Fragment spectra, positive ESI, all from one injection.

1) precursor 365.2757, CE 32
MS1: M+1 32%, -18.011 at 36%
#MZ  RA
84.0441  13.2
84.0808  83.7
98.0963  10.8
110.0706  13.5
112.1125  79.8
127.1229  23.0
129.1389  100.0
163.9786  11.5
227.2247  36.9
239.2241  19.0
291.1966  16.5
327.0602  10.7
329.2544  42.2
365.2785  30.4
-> Likely formula C16H36N4O5 ([M+H]+, ion C16H37N4O5+). Class: Organooxygen compounds. tR 258 s.
Peak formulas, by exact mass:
- 84.0441 C4H6NO+
- 84.0808 C5H10N+
- 98.0963 C6H12N+
- 110.0706 C5H8N3+
- 112.1125 C7H14N+
- 127.1229 C7H15N2+
- 129.1389 C7H17N2+
- 239.2241 C13H27N4+
- 329.2544 C16H33N4O3+ (2 H2O lost)
- 365.2785 precursor

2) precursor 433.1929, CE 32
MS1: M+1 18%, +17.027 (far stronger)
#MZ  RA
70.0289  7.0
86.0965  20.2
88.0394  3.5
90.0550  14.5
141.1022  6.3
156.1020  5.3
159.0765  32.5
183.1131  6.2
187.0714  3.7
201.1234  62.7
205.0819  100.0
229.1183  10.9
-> Likely formula C17H28N4O9 ([M+H]+, ion C17H29N4O9+). Class: Polypeptides. tR 260 s.
Peak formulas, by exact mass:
- 70.0289 C3H4NO+
- 86.0965 C5H12N+
- 90.0550 C3H8NO2+
- 141.1022 C7H13N2O+
- 156.1020 C8H14NO2+
- 159.0765 C6H11N2O3+
- 183.1131 C9H15N2O2+
- 201.1234 C9H17N2O3+
- 205.0819 C7H13N2O5+
- 229.1183 C10H17N2O4+

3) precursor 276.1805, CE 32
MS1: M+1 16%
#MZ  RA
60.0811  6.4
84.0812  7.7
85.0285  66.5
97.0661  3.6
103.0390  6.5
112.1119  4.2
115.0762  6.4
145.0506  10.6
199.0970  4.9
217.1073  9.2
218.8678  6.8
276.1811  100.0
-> Fragments are those of a acylcarnitine. Mass fits CAR 6:0;O, C13H25NO5, as [M+H]+. tR 261 s.
Peak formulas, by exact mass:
- 60.0811 C3H10N+
- 84.0812 C5H10N+
- 85.0285 C4H5O2+
- 103.0390 C4H7O3+
- 112.1119 C7H14N+
- 115.0762 C6H11O2+
- 145.0506 C6H9O4+
- 199.0970 C10H15O4+ (C3H11NO lost)
- 217.1073 C10H17O5+ (C3H9N lost)
- 276.1811 precursor

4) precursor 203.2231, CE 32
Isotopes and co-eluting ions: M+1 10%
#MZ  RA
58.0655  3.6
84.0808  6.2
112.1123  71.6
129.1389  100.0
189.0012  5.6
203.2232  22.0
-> Spermine, C10H26N4, [M+H]+, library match (level 2). SMILES NCCCNCCCCNCCCN. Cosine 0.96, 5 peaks. tR 261 s.
Peak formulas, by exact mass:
- 58.0655 C3H8N+
- 84.0808 C5H10N+
- 129.1389 C7H17N2+ (C3H10N2 lost)
- 203.2232 precursor

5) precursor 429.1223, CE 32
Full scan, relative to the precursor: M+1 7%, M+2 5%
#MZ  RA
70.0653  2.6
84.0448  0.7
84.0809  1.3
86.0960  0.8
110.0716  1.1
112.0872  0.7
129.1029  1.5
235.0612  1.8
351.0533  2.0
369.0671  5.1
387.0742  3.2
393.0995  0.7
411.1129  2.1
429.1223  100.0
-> Ion C21H14FN8O2+; neutral C21H13FN8O2, RDBE 19; structure open. tR 261 s.
Peak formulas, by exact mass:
- 84.0448 C4H6NO+
- 235.0612 C13H7N4O+
- 411.1129 C21H12FN8O+ (H2O lost)
- 429.1223 precursor

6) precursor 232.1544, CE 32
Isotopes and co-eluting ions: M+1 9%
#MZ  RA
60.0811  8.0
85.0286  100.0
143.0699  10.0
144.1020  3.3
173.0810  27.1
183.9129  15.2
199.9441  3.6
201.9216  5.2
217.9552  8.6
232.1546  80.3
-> acylcarnitine; CAR 4:0; C11H21NO4; [M+H]+. tR 261 s.
Peak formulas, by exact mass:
- 60.0811 C3H10N+
- 85.0286 C4H5O2+
- 143.0699 C7H11O3+ (C4H11NO lost)
- 173.0810 C8H13O4+ (C3H9N lost)
- 232.1546 precursor

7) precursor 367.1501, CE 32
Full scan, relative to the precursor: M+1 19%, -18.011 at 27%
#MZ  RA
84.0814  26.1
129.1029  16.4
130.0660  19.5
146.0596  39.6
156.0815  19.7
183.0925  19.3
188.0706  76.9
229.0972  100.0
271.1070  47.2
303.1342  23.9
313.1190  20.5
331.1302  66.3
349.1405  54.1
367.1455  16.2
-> Likely formula C17H22N2O7 ([M+H]+, ion C17H23N2O7+). tR 262 s.
Peak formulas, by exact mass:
- 84.0814 C5H10N+
- 129.1029 C6H13N2O+
- 130.0660 C9H8N+
- 146.0596 C9H8NO+
- 156.0815 C11H10N+
- 183.0925 C12H11N2+
- 188.0706 C11H10NO2+
- 229.0972 C13H13N2O2+
- 303.1342 C16H19N2O4+ (CH2O2 + H2O lost)
- 313.1190 C17H17N2O4+ (3 H2O lost)
- 331.1302 C17H19N2O5+ (2 H2O lost)
- 349.1405 C17H21N2O6+ (H2O lost)
Candidates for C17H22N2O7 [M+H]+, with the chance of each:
- 10% 1-beta-D-Glucopyranosyl-L-tryptophan, NC(Cc1cn(C2OC(CO)C(O)C(O)C2O)c2ccccc12)C(=O)O
- 5% Tryptophan 2-C-mannoside, NC(Cc1c(C2OC(CO)C(O)C(O)C2O)[nH]c2ccccc12)C(=O)O
- 85% other

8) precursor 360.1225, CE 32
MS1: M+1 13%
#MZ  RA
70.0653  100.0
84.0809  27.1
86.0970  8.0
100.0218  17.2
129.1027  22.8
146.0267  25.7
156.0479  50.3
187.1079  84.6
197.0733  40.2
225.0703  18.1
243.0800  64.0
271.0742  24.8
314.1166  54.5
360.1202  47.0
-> Likely formula C14H21N3O6S ([M+H]+, ion C14H22N3O6S+). tR 262 s.
Peak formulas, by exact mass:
- 70.0653 C4H8N+
- 84.0809 C5H10N+
- 86.0970 C5H12N+
- 100.0218 C4H6NS+
- 129.1027 C6H13N2O+
- 146.0267 C5H8NO2S+
- 156.0479 C7H10NOS+
- 187.1079 C8H15N2O3+
- 225.0703 C10H13N2O2S+
- 243.0800 C10H15N2O3S+
- 271.0742 C11H15N2O4S+ (C3H7NO2 lost)
- 314.1166 C13H20N3O4S+ (CH2O2 lost)
- 360.1202 precursor

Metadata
Sample origin: Homo sapiens
MS platform: Thermo Q Exactive HF-X Orbitrap
Preparation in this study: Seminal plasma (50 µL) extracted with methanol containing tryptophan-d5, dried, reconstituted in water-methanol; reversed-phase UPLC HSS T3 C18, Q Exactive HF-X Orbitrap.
Material: seminal plasma
Clinical group: low semen quality
Birth outcome: Not-live birth
Run details: seminal quality: LSQ; chromatography: Reversed phase; Acquity UPLC HSS T3 C18 (100 x 2.1mm, 1.8um)
Project: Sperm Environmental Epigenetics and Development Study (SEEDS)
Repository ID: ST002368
